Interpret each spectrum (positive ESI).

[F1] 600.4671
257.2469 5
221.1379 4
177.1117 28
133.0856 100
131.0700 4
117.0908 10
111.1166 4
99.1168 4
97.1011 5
Polidocanol, CCCCCCCCCCCCOCCOCCOCCOCCOCCOCCOCCOCCOCCO or a close isomer (C30H62O10, [M+NH4]+). Likely class: Organooxygen compounds. (p = 0.90). Elutes at 18.8 min.
Ranked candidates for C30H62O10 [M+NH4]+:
- Polidocanol, CCCCCCCCCCCCOCCOCCOCCOCCOCCOCCOCCOCCOCCO (0.90)
- none of these (0.10)

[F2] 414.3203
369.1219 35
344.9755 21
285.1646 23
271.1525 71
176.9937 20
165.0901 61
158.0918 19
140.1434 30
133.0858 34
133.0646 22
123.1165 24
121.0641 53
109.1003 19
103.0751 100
Composition C23H44NO5+; not identified further. (p = 0.95). Elutes at 18.0 min.

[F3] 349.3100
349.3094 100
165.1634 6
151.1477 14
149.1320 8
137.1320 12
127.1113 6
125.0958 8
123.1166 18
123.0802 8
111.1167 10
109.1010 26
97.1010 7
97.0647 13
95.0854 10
Composition C23H41O2+; not identified further. (p = 0.97). Elutes at 18.6 min.

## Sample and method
Species: Homo sapiens
Instrument: LTQ Orbitrap Velos
Study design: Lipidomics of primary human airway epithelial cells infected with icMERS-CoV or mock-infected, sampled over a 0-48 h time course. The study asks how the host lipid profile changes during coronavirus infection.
Material: primary human airway epithelial cells
Method: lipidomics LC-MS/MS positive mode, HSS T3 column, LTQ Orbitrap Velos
Time: 12 h
Treatment: icMERS-CoV infection
Study: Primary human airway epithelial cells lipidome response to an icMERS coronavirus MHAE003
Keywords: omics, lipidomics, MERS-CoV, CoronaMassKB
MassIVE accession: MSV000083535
